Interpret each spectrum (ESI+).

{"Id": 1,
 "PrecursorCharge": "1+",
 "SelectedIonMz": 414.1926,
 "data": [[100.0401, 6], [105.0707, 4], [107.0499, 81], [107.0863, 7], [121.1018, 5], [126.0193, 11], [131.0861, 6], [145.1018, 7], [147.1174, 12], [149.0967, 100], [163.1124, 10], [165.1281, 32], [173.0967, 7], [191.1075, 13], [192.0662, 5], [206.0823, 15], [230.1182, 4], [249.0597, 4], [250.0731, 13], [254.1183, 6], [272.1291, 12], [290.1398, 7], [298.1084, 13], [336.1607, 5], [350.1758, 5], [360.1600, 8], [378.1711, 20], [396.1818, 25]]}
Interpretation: The ion is C23H28NO6+. It comes off at 6.0 min.
Peak formulas, by exact mass: m/z 100.0401 C4H6NO2+; m/z 107.0499 C7H7O+; m/z 107.0863 C8H11+; m/z 121.1018 C9H13+; m/z 126.0193 C5H4NO3+; m/z 131.0861 C10H11+; m/z 145.1018 C11H13+; m/z 147.1174 C11H15+; m/z 149.0967 C10H13O+; m/z 163.1124 C11H15O+; m/z 165.1281 C11H17O+; m/z 173.0967 C12H13O+; m/z 191.1075 C12H15O2+; m/z 192.0662 C10H10NO3+; m/z 206.0823 C11H12NO3+; m/z 230.1182 C14H16NO2+; m/z 250.0731 C12H12NO5+; m/z 254.1183 C16H16NO2+; m/z 272.1291 C16H18NO3+; m/z 290.1398 C16H20NO4+; m/z 298.1084 C17H16NO4+; m/z 336.1607 C21H22NO3+ (loss of C2H6O3); m/z 350.1758 C22H24NO3+ (loss of CH2O2 + H2O); m/z 360.1600 C23H22NO3+ (loss of 3 H2O); m/z 378.1711 C23H24NO4+ (loss of 2 H2O); m/z 396.1818 C23H26NO5+ (loss of H2O)

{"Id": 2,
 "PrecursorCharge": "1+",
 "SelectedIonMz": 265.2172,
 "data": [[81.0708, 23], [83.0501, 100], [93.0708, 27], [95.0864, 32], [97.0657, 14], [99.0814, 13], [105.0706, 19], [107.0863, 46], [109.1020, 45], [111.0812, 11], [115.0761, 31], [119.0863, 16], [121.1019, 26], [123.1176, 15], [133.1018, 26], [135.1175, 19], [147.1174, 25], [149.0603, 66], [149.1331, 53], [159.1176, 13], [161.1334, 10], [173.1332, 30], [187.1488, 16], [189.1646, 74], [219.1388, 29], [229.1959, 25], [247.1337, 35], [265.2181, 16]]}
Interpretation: The ion is C17H29O2+. It comes off at 6.0 min.
Peak formulas, by exact mass: m/z 81.0708 C6H9+; m/z 83.0501 C5H7O+; m/z 93.0708 C7H9+; m/z 95.0864 C7H11+; m/z 97.0657 C6H9O+; m/z 99.0814 C6H11O+; m/z 105.0706 C8H9+; m/z 107.0863 C8H11+; m/z 109.1020 C8H13+; m/z 111.0812 C7H11O+; m/z 115.0761 C6H11O2+; m/z 119.0863 C9H11+; m/z 121.1019 C9H13+; m/z 123.1176 C9H15+; m/z 133.1018 C10H13+; m/z 135.1175 C10H15+; m/z 147.1174 C11H15+; m/z 149.1331 C11H17+; m/z 161.1334 C12H17+; m/z 187.1488 C14H19+ (loss of C3H10O2); m/z 189.1646 C14H21+ (loss of C3H8O2); m/z 229.1959 C17H25+ (loss of 2 H2O); m/z 265.2181 precursor

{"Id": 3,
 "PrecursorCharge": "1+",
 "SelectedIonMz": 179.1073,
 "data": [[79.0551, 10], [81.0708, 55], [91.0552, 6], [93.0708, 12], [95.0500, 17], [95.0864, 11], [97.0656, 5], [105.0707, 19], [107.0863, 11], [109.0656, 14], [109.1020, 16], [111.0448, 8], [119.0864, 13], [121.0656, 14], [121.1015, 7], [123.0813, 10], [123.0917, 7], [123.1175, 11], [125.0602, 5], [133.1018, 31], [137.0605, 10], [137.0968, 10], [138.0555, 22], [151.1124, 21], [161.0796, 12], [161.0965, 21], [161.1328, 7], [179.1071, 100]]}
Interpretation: The ion is C11H15O2+. It comes off at 6.1 min.
Peak formulas, by exact mass: m/z 79.0551 C6H7+; m/z 81.0708 C6H9+ (loss of C5H6O2); m/z 91.0552 C7H7+ (loss of C4H8O2); m/z 93.0708 C7H9+ (loss of C4H6O2); m/z 95.0500 C6H7O+ (loss of C5H8O); m/z 95.0864 C7H11+ (loss of C4H4O2); m/z 97.0656 C6H9O+ (loss of C5H6O); m/z 105.0707 C8H9+ (loss of C3H6O2); m/z 107.0863 C8H11+ (loss of C3H4O2); m/z 109.0656 C7H9O+ (loss of C4H6O); m/z 109.1020 C8H13+ (loss of C3H2O2); m/z 111.0448 C6H7O2+ (loss of C5H8); m/z 119.0864 C9H11+ (loss of C2H4O2); m/z 121.0656 C8H9O+ (loss of C3H6O); m/z 121.1015 C9H13+ (loss of C2H2O2); m/z 123.0813 C8H11O+ (loss of C3H4O); m/z 123.1175 C9H15+ (loss of C2O2); m/z 125.0602 C7H9O2+ (loss of C4H6); m/z 133.1018 C10H13+ (loss of CH2O2); m/z 137.0605 C8H9O2+ (loss of C3H6); m/z 137.0968 C9H13O+ (loss of C2H2O); m/z 151.1124 C10H15O+ (loss of CO); m/z 161.0965 C11H13O+ (loss of H2O); m/z 179.1071 precursor

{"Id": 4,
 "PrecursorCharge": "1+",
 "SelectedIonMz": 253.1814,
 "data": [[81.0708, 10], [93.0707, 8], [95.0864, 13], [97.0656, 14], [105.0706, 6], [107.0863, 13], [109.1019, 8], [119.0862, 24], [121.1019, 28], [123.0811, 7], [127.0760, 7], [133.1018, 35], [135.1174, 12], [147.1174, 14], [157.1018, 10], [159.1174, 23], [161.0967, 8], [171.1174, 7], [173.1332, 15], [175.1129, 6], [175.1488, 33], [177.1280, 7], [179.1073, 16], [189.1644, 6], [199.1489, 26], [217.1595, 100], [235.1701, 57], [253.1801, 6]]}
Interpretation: The ion is C15H25O3+. It comes off at 6.1 min.
Peak formulas, by exact mass: m/z 81.0708 C6H9+; m/z 93.0707 C7H9+; m/z 95.0864 C7H11+; m/z 97.0656 C6H9O+; m/z 105.0706 C8H9+; m/z 107.0863 C8H11+; m/z 109.1019 C8H13+; m/z 119.0862 C9H11+; m/z 121.1019 C9H13+; m/z 123.0811 C8H11O+; m/z 127.0760 C7H11O2+; m/z 133.1018 C10H13+; m/z 135.1174 C10H15+; m/z 147.1174 C11H15+; m/z 157.1018 C12H13+ (loss of C3H12O3); m/z 159.1174 C12H15+ (loss of C3H10O3); m/z 171.1174 C13H15+ (loss of C2H10O3); m/z 173.1332 C13H17+ (loss of C2H8O3); m/z 175.1129 C12H15O+ (loss of C3H10O2); m/z 175.1488 C13H19+ (loss of C2H6O3); m/z 177.1280 C12H17O+ (loss of C3H8O2); m/z 179.1073 C11H15O2+ (loss of C4H10O); m/z 189.1644 C14H21+ (loss of CH2O2 + H2O); m/z 199.1489 C15H19+ (loss of 3 H2O); m/z 217.1595 C15H21O+ (loss of 2 H2O); m/z 235.1701 C15H23O2+ (loss of H2O); m/z 253.1801 precursor

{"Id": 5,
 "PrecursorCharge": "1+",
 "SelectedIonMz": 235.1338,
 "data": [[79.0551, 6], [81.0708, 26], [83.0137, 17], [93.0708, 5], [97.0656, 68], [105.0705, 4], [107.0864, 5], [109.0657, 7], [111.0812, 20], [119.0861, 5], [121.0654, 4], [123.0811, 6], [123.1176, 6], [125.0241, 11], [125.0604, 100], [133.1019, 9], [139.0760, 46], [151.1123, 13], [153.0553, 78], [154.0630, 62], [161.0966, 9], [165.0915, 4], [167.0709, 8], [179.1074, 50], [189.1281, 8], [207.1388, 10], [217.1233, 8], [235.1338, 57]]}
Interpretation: The ion is C14H19O3+. It comes off at 6.1 min.
Peak formulas, by exact mass: m/z 79.0551 C6H7+; m/z 81.0708 C6H9+; m/z 83.0137 C4H3O2+; m/z 93.0708 C7H9+; m/z 97.0656 C6H9O+; m/z 105.0705 C8H9+; m/z 107.0864 C8H11+; m/z 109.0657 C7H9O+; m/z 111.0812 C7H11O+; m/z 119.0861 C9H11+; m/z 121.0654 C8H9O+; m/z 123.0811 C8H11O+; m/z 123.1176 C9H15+; m/z 125.0241 C6H5O3+; m/z 125.0604 C7H9O2+; m/z 133.1019 C10H13+; m/z 139.0760 C8H11O2+ (loss of C6H8O); m/z 151.1123 C10H15O+ (loss of C4H4O2); m/z 153.0553 C8H9O3+ (loss of C6H10); m/z 154.0630 C8H10O3+•; m/z 161.0966 C11H13O+ (loss of C3H6O2); m/z 165.0915 C10H13O2+ (loss of C4H6O); m/z 167.0709 C9H11O3+ (loss of C5H8); m/z 179.1074 C11H15O2+ (loss of C3H4O); m/z 189.1281 C13H17O+ (loss of CH2O2); m/z 207.1388 C13H19O2+ (loss of CO); m/z 217.1233 C14H17O2+ (loss of H2O); m/z 235.1338 precursor

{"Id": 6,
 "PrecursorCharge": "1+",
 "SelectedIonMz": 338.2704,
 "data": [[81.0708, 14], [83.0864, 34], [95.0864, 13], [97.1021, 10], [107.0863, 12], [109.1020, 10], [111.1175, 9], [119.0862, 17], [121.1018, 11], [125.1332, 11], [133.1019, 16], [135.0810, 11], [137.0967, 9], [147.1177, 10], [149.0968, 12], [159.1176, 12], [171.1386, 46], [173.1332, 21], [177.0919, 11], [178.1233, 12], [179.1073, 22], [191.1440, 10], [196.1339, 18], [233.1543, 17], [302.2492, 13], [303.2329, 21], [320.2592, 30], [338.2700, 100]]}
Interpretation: The ion is C20H36NO3+. It comes off at 6.1 min.
Peak formulas, by exact mass: m/z 81.0708 C6H9+; m/z 83.0864 C6H11+; m/z 95.0864 C7H11+; m/z 97.1021 C7H13+; m/z 107.0863 C8H11+; m/z 109.1020 C8H13+; m/z 111.1175 C8H15+; m/z 119.0862 C9H11+; m/z 121.1018 C9H13+; m/z 125.1332 C9H17+; m/z 133.1019 C10H13+; m/z 135.0810 C9H11O+; m/z 137.0967 C9H13O+; m/z 147.1177 C11H15+; m/z 149.0968 C10H13O+; m/z 159.1176 C12H15+; m/z 171.1386 C10H19O2+; m/z 173.1332 C13H17+; m/z 177.0919 C11H13O2+; m/z 178.1233 C11H16NO+; m/z 179.1073 C11H15O2+; m/z 191.1440 C13H19O+; m/z 196.1339 C11H18NO2+; m/z 302.2492 C20H32NO+ (loss of 2 H2O); m/z 303.2329 C20H31O2+ (loss of H2O + NH3); m/z 320.2592 C20H34NO2+ (loss of H2O); m/z 338.2700 precursor

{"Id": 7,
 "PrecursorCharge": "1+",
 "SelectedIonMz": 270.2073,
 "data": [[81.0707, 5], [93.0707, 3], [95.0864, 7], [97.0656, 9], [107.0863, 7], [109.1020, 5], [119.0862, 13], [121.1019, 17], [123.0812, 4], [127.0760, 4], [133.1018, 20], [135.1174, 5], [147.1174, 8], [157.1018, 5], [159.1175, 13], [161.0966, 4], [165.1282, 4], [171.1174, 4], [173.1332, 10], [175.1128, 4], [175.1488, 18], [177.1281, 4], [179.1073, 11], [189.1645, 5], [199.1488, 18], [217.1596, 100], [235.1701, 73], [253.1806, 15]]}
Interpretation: Likely formula C15H24O3 ([M+NH4]+, ion C15H28NO3+). It comes off at 6.1 min.
Peak formulas, by exact mass: m/z 81.0707 C6H9+; m/z 95.0864 C7H11+; m/z 97.0656 C6H9O+; m/z 107.0863 C8H11+; m/z 109.1020 C8H13+; m/z 119.0862 C9H11+; m/z 121.1019 C9H13+; m/z 127.0760 C7H11O2+; m/z 133.1018 C10H13+; m/z 135.1174 C10H15+; m/z 147.1174 C11H15+; m/z 157.1018 C12H13+; m/z 159.1175 C12H15+; m/z 165.1282 C11H17O+; m/z 173.1332 C13H17+ (loss of C2H11NO3); m/z 175.1488 C13H19+ (loss of C2H9NO3); m/z 189.1645 C14H21+ (loss of CH7NO3); m/z 199.1488 C15H19+ (loss of H9NO3); m/z 217.1596 C15H21O+ (loss of 2 H2O + NH3); m/z 235.1701 C15H23O2+ (loss of H2O + NH3); m/z 253.1806 C15H25O3+ (loss of NH3)

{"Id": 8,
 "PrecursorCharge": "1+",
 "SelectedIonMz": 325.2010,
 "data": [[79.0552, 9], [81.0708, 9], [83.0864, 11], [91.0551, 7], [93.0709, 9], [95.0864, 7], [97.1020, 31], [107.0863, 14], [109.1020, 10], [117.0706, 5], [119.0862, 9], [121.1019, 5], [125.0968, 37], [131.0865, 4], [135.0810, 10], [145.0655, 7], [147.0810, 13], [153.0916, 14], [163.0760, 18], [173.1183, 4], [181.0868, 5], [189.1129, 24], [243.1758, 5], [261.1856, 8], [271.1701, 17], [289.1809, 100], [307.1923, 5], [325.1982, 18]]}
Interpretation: Likely formula C18H28O5 ([M+H]+, ion C18H29O5+). It comes off at 6.1 min.
Peak formulas, by exact mass: m/z 79.0552 C6H7+; m/z 81.0708 C6H9+; m/z 83.0864 C6H11+; m/z 91.0551 C7H7+; m/z 93.0709 C7H9+; m/z 95.0864 C7H11+; m/z 97.1020 C7H13+; m/z 107.0863 C8H11+; m/z 109.1020 C8H13+; m/z 117.0706 C9H9+; m/z 119.0862 C9H11+; m/z 121.1019 C9H13+; m/z 125.0968 C8H13O+; m/z 131.0865 C10H11+; m/z 135.0810 C9H11O+; m/z 145.0655 C10H9O+; m/z 147.0810 C10H11O+; m/z 153.0916 C9H13O2+; m/z 163.0760 C10H11O2+; m/z 173.1183 C9H17O3+; m/z 181.0868 C10H13O3+; m/z 189.1129 C9H17O4+; m/z 243.1758 C17H23O+ (loss of CH6O4); m/z 261.1856 C17H25O2+ (loss of CH2O2 + H2O); m/z 271.1701 C18H23O2+ (loss of 3 H2O); m/z 289.1809 C18H25O3+ (loss of 2 H2O); m/z 307.1923 C18H27O4+ (loss of H2O)

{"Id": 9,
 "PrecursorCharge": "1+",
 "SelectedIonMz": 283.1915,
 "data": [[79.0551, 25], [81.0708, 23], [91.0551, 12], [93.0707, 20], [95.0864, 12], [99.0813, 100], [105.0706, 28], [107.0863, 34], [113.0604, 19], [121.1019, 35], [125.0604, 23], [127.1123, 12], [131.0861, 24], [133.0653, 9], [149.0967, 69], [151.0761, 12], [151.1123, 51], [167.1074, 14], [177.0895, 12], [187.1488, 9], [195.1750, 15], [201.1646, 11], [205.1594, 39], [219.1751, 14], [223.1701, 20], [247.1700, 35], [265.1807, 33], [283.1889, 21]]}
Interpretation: The ion is C16H27O4+. It comes off at 6.1 min.
Peak formulas, by exact mass: m/z 79.0551 C6H7+; m/z 81.0708 C6H9+; m/z 91.0551 C7H7+; m/z 93.0707 C7H9+; m/z 95.0864 C7H11+; m/z 99.0813 C6H11O+; m/z 105.0706 C8H9+; m/z 107.0863 C8H11+; m/z 113.0604 C6H9O2+; m/z 121.1019 C9H13+; m/z 125.0604 C7H9O2+; m/z 127.1123 C8H15O+; m/z 131.0861 C10H11+; m/z 133.0653 C9H9O+; m/z 149.0967 C10H13O+; m/z 151.0761 C9H11O2+; m/z 151.1123 C10H15O+; m/z 167.1074 C10H15O2+; m/z 187.1488 C14H19+ (loss of C2H8O4); m/z 195.1750 C13H23O+ (loss of C3H4O3); m/z 201.1646 C15H21+ (loss of CH6O4); m/z 205.1594 C14H21O+ (loss of C2H6O3); m/z 219.1751 C15H23O+ (loss of CH2O2 + H2O); m/z 223.1701 C14H23O2+ (loss of C2H4O2); m/z 247.1700 C16H23O2+ (loss of 2 H2O); m/z 265.1807 C16H25O3+ (loss of H2O); m/z 283.1889 precursor

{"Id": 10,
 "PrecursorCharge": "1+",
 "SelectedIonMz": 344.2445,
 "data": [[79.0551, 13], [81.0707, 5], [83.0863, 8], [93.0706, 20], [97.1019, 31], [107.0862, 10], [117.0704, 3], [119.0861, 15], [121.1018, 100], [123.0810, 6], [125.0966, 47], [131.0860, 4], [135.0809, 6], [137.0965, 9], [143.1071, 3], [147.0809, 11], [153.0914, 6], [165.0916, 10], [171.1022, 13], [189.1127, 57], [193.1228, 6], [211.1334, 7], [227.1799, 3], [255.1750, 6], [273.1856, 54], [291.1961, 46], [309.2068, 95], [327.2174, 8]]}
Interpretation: The ion is C18H34NO5+. It comes off at 6.1 min.
Peak formulas, by exact mass: m/z 79.0551 C6H7+; m/z 81.0707 C6H9+; m/z 83.0863 C6H11+; m/z 93.0706 C7H9+; m/z 97.1019 C7H13+; m/z 107.0862 C8H11+; m/z 119.0861 C9H11+; m/z 121.1018 C9H13+; m/z 123.0810 C8H11O+; m/z 125.0966 C8H13O+; m/z 131.0860 C10H11+; m/z 135.0809 C9H11O+; m/z 137.0965 C9H13O+; m/z 147.0809 C10H11O+; m/z 153.0914 C9H13O2+; m/z 165.0916 C10H13O2+; m/z 171.1022 C9H15O3+; m/z 189.1127 C9H17O4+; m/z 211.1334 C12H19O3+; m/z 255.1750 C18H23O+ (loss of H11NO4); m/z 273.1856 C18H25O2+ (loss of H9NO3); m/z 291.1961 C18H27O3+ (loss of 2 H2O + NH3); m/z 309.2068 C18H29O4+ (loss of H2O + NH3); m/z 327.2174 C18H31O5+ (loss of NH3)

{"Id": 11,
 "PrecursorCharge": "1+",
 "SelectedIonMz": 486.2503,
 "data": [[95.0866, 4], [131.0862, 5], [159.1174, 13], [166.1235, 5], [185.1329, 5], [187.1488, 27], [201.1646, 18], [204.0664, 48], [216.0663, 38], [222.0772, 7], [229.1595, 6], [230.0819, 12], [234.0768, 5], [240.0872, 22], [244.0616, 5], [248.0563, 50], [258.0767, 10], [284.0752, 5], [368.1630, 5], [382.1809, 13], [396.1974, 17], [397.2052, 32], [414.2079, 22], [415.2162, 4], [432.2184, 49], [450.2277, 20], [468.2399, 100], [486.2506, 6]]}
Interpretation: The ion is C27H36NO7+. It comes off at 6.2 min.
Peak formulas, by exact mass: m/z 95.0866 C7H11+; m/z 131.0862 C10H11+; m/z 159.1174 C12H15+; m/z 166.1235 C10H16NO+; m/z 185.1329 C14H17+; m/z 187.1488 C14H19+; m/z 201.1646 C15H21+; m/z 204.0664 C11H10NO3+; m/z 216.0663 C12H10NO3+; m/z 222.0772 C11H12NO4+; m/z 229.1595 C16H21O+; m/z 230.0819 C13H12NO3+; m/z 234.0768 C12H12NO4+; m/z 240.0872 C11H14NO5+; m/z 244.0616 C13H10NO4+; m/z 248.0563 C12H10NO5+; m/z 258.0767 C14H12NO4+; m/z 382.1809 C26H24NO2+; m/z 396.1974 C27H26NO2+ (loss of H10O5); m/z 397.2052 C27H27NO2+•; m/z 414.2079 C27H28NO3+ (loss of H8O4); m/z 432.2184 C27H30NO4+ (loss of 3 H2O); m/z 468.2399 C27H34NO6+ (loss of H2O); m/z 486.2506 precursor

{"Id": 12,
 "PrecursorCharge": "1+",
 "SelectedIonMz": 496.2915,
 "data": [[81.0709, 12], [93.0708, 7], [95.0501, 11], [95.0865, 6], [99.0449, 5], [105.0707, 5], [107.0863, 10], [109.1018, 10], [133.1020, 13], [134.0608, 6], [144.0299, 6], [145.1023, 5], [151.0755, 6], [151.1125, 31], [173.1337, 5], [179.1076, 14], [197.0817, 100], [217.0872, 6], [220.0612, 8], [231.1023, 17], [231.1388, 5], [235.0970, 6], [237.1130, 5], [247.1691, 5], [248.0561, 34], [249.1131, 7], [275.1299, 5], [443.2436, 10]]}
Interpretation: The ion is C26H42NO8+. It comes off at 6.2 min.
Peak formulas, by exact mass: m/z 81.0709 C6H9+; m/z 93.0708 C7H9+; m/z 95.0501 C6H7O+; m/z 95.0865 C7H11+; m/z 99.0449 C5H7O2+; m/z 105.0707 C8H9+; m/z 107.0863 C8H11+; m/z 109.1018 C8H13+; m/z 133.1020 C10H13+; m/z 145.1023 C11H13+; m/z 151.0755 C9H11O2+; m/z 151.1125 C10H15O+; m/z 173.1337 C13H17+; m/z 179.1076 C11H15O2+; m/z 197.0817 C10H13O4+; m/z 217.0872 C13H13O3+; m/z 220.0612 C11H10NO4+; m/z 231.1023 C14H15O3+; m/z 231.1388 C15H19O2+; m/z 235.0970 C13H15O4+; m/z 237.1130 C13H17O4+; m/z 248.0561 C12H10NO5+; m/z 249.1131 C14H17O4+; m/z 275.1299 C16H19O4+; m/z 443.2436 C26H35O6+ (loss of 2 H2O + NH3)

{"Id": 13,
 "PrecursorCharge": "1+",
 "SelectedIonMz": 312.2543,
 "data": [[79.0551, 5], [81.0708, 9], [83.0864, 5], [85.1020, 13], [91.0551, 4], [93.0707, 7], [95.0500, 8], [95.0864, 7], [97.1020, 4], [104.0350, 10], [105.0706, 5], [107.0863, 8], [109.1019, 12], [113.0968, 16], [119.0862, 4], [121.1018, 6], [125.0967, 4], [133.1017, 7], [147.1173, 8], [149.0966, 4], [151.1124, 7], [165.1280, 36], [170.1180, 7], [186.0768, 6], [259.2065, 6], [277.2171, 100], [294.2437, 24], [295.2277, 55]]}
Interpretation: The ion is C18H34NO3+. It comes off at 6.2 min.
Peak formulas, by exact mass: m/z 79.0551 C6H7+; m/z 81.0708 C6H9+; m/z 83.0864 C6H11+; m/z 85.1020 C6H13+; m/z 91.0551 C7H7+; m/z 93.0707 C7H9+; m/z 95.0500 C6H7O+; m/z 95.0864 C7H11+; m/z 97.1020 C7H13+; m/z 105.0706 C8H9+; m/z 107.0863 C8H11+; m/z 109.1019 C8H13+; m/z 113.0968 C7H13O+; m/z 119.0862 C9H11+; m/z 121.1018 C9H13+; m/z 125.0967 C8H13O+; m/z 133.1017 C10H13+; m/z 147.1173 C11H15+; m/z 149.0966 C10H13O+; m/z 151.1124 C10H15O+; m/z 165.1280 C11H17O+; m/z 170.1180 C9H16NO2+; m/z 259.2065 C18H27O+ (loss of 2 H2O + NH3); m/z 277.2171 C18H29O2+ (loss of H2O + NH3); m/z 294.2437 C18H32NO2+ (loss of H2O); m/z 295.2277 C18H31O3+ (loss of NH3)

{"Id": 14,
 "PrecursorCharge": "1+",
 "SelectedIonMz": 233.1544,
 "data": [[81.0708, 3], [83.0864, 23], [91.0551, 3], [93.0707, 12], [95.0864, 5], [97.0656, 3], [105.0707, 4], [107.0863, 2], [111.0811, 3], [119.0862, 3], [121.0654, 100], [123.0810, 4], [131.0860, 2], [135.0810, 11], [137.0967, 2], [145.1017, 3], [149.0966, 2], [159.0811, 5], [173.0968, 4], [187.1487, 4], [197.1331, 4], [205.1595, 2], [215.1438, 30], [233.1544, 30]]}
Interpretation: The ion is C15H21O2+. It comes off at 6.2 min.
Peak formulas, by exact mass: m/z 83.0864 C6H11+; m/z 93.0707 C7H9+; m/z 95.0864 C7H11+; m/z 121.0654 C8H9O+; m/z 123.0810 C8H11O+; m/z 135.0810 C9H11O+ (loss of C6H10O); m/z 159.0811 C11H11O+ (loss of C4H10O); m/z 173.0968 C12H13O+ (loss of C3H8O); m/z 215.1438 C15H19O+ (loss of H2O); m/z 233.1544 precursor

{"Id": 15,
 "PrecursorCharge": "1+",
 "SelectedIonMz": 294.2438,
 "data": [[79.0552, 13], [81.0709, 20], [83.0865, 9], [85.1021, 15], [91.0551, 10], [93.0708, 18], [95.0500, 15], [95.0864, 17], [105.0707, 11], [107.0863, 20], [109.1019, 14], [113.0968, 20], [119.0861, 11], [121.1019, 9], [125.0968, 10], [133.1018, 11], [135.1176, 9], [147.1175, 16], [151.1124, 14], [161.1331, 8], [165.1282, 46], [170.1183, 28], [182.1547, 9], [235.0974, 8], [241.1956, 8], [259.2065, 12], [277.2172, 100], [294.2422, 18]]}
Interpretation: The ion is C18H32NO2+. It comes off at 6.2 min.
Peak formulas, by exact mass: m/z 79.0552 C6H7+; m/z 81.0709 C6H9+; m/z 83.0865 C6H11+; m/z 85.1021 C6H13+; m/z 91.0551 C7H7+; m/z 93.0708 C7H9+; m/z 95.0500 C6H7O+; m/z 95.0864 C7H11+; m/z 105.0707 C8H9+; m/z 107.0863 C8H11+; m/z 109.1019 C8H13+; m/z 113.0968 C7H13O+; m/z 119.0861 C9H11+; m/z 121.1019 C9H13+; m/z 125.0968 C8H13O+; m/z 133.1018 C10H13+; m/z 135.1176 C10H15+; m/z 147.1175 C11H15+; m/z 151.1124 C10H15O+; m/z 161.1331 C12H17+; m/z 165.1282 C11H17O+; m/z 170.1183 C9H16NO2+; m/z 182.1547 C11H20NO+; m/z 241.1956 C18H25+ (loss of 2 H2O + NH3); m/z 259.2065 C18H27O+ (loss of H2O + NH3); m/z 277.2172 C18H29O2+ (loss of NH3); m/z 294.2422 precursor

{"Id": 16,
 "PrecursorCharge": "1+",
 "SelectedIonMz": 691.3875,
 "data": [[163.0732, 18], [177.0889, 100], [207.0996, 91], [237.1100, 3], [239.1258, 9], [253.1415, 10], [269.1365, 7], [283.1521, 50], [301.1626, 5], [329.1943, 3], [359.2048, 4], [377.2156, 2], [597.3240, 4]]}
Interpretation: Unknown. It comes off at 6.2 min.

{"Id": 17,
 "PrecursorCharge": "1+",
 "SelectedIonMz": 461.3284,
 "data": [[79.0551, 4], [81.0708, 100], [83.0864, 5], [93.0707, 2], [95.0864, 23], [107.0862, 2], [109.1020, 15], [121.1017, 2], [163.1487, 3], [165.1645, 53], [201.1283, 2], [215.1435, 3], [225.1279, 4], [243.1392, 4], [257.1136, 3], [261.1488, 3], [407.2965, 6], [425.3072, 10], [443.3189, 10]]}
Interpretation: The ion is C28H45O5+. It comes off at 6.2 min.
Peak formulas, by exact mass: m/z 81.0708 C6H9+; m/z 83.0864 C6H11+; m/z 95.0864 C7H11+; m/z 109.1020 C8H13+; m/z 165.1645 C12H21+; m/z 225.1279 C16H17O+; m/z 243.1392 C16H19O2+; m/z 407.2965 C28H39O2+ (loss of 3 H2O); m/z 425.3072 C28H41O3+ (loss of 2 H2O); m/z 443.3189 C28H43O4+ (loss of H2O)

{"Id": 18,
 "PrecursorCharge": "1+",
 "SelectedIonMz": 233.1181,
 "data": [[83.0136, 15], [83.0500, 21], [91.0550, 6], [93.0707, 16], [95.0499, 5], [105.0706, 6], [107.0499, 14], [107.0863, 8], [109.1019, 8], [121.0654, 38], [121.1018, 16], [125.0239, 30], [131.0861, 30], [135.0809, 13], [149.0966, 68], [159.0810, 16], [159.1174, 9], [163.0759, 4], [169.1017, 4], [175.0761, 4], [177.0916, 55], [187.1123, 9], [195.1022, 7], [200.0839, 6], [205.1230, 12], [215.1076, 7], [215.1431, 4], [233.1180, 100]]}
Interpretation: The ion is C14H17O3+. It comes off at 6.2 min.
Peak formulas, by exact mass: m/z 83.0136 C4H3O2+; m/z 83.0500 C5H7O+; m/z 91.0550 C7H7+; m/z 93.0707 C7H9+; m/z 95.0499 C6H7O+; m/z 105.0706 C8H9+; m/z 107.0499 C7H7O+; m/z 107.0863 C8H11+; m/z 109.1019 C8H13+; m/z 121.0654 C8H9O+; m/z 121.1018 C9H13+; m/z 125.0239 C6H5O3+; m/z 131.0861 C10H11+; m/z 135.0809 C9H11O+ (loss of C5H6O2); m/z 149.0966 C10H13O+ (loss of C4H4O2); m/z 159.0810 C11H11O+ (loss of C3H6O2); m/z 159.1174 C12H15+ (loss of C2H2O3); m/z 163.0759 C10H11O2+ (loss of C4H6O); m/z 169.1017 C13H13+ (loss of CH2O2 + H2O); m/z 175.0761 C11H11O2+ (loss of C3H6O); m/z 177.0916 C11H13O2+ (loss of C3H4O); m/z 187.1123 C13H15O+ (loss of CH2O2); m/z 195.1022 C11H15O3+ (loss of C3H2); m/z 205.1230 C13H17O2+ (loss of CO); m/z 215.1076 C14H15O2+ (loss of H2O); m/z 233.1180 precursor

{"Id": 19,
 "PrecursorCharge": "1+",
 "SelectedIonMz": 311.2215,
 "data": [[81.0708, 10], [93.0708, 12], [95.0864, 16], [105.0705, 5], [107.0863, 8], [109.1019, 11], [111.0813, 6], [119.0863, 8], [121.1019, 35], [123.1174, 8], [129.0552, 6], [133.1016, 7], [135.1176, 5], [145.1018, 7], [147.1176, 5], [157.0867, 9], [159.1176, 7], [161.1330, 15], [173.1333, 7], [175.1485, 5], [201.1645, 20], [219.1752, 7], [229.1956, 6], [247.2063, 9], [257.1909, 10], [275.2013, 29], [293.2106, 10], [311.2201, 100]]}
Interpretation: Unassigned. It comes off at 6.3 min.

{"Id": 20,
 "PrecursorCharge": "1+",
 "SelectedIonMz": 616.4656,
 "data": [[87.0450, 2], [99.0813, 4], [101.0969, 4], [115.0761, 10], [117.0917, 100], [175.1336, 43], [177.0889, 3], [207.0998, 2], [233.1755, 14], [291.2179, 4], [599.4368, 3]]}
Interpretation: PPG (10), CC(O)COC(C)COC(C)COC(C)COC(C)COC(C)COC(C)COC(C)COC(C)COC(C)CO or a close isomer (C30H62O11, [M+NH4]+). It comes off at 6.3 min.
Chance of each structure for C30H62O11 [M+NH4]+: PPG (10), CC(O)COC(C)COC(C)COC(C)COC(C)COC(C)COC(C)COC(C)COC(C)COC(C)CO (48%); CC(O)COC(C)COC(C)COC(C)COC(C)COCC(C)OCC(C)OCC(C)OCC(C)OCC(C)O (10%); something else (42%)
Peak formulas, by exact mass: m/z 99.0813 C6H11O+; m/z 101.0969 C6H13O+; m/z 115.0761 C6H11O2+; m/z 117.0917 C6H13O2+; m/z 175.1336 C9H19O3+; m/z 233.1755 C12H25O4+; m/z 291.2179 C15H31O5+

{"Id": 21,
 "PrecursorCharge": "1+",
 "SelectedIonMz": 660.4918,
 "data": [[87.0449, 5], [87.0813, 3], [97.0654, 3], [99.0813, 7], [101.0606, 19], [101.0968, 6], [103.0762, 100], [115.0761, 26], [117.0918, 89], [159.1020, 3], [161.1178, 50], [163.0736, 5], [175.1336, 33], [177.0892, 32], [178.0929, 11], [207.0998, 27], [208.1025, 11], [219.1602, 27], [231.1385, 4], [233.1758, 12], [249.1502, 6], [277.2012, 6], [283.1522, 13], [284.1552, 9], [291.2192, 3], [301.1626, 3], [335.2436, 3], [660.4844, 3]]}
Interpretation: Likely formula C32H66O12 ([M+NH4]+, ion C32H70NO12+). It comes off at 6.3 min.
Chance of each structure for C32H66O12 [M+NH4]+: CC(O)COC(C)COC(C)COC(C)COC(C)COC(C)COC(C)COC(C)COC(C)COC(C)COCCO (in silico) (8%); CC(CO)OCC(C)OCC(C)OCC(C)OCC(C)OCC(C)OCC(C)OCC(C)OCC(C)OCC(C)OCCO (in silico) (6%); CCOCC(O)COC(C)COC(C)COC(C)COC(C)COC(C)COC(C)COC(C)COC(C)COC(C)CO (4%); something else (82%)
Peak formulas, by exact mass: m/z 87.0449 C4H7O2+; m/z 99.0813 C6H11O+; m/z 101.0606 C5H9O2+; m/z 101.0968 C6H13O+; m/z 103.0762 C5H11O2+; m/z 115.0761 C6H11O2+; m/z 117.0918 C6H13O2+; m/z 161.1178 C8H17O3+; m/z 175.1336 C9H19O3+; m/z 219.1602 C11H23O4+; m/z 231.1385 C15H19O2+; m/z 233.1758 C12H25O4+; m/z 249.1502 C15H21O3+

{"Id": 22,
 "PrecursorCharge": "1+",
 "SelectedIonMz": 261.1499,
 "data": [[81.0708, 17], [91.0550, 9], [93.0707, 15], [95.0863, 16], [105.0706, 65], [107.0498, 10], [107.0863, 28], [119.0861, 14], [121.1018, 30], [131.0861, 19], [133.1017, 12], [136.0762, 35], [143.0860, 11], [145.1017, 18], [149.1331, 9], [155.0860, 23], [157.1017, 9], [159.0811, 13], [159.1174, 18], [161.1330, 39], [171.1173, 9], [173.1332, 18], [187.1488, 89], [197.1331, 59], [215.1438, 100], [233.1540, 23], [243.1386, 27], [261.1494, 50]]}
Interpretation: Likely formula C16H20O3 ([M+H]+, ion C16H21O3+). It comes off at 6.3 min.
Peak formulas, by exact mass: m/z 81.0708 C6H9+; m/z 91.0550 C7H7+; m/z 93.0707 C7H9+; m/z 95.0863 C7H11+; m/z 105.0706 C8H9+; m/z 107.0498 C7H7O+; m/z 107.0863 C8H11+; m/z 119.0861 C9H11+; m/z 121.1018 C9H13+; m/z 131.0861 C10H11+; m/z 133.1017 C10H13+; m/z 143.0860 C11H11+; m/z 145.1017 C11H13+; m/z 149.1331 C11H17+; m/z 155.0860 C12H11+; m/z 157.1017 C12H13+; m/z 159.0811 C11H11O+; m/z 159.1174 C12H15+; m/z 161.1330 C12H17+; m/z 171.1173 C13H15+ (loss of C3H6O3); m/z 173.1332 C13H17+ (loss of C3H4O3); m/z 187.1488 C14H19+ (loss of C2H2O3); m/z 197.1331 C15H17+ (loss of CH2O2 + H2O); m/z 215.1438 C15H19O+ (loss of CH2O2); m/z 233.1540 C15H21O2+ (loss of CO); m/z 243.1386 C16H19O2+ (loss of H2O); m/z 261.1494 precursor

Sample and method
Species: Epicoccum nigrum
MS platform: Q Exactive
Preparation in this study: Crude extracts of 1 L cultures grown for 1 week; analysed on a Q Exactive mass spectrometer.
Study design: Crude extracts of fungal and bacterial strains isolated from citrus trees under high citrus greening (HLB) pressure were profiled by LC-MS. All strains inhibited Liberibacter crescens in vitro. The design has no replicated comparison groups.
Sample metadata: setting: dark; material: crude extract of culture; strain: cf0051; time: 1 week
Project: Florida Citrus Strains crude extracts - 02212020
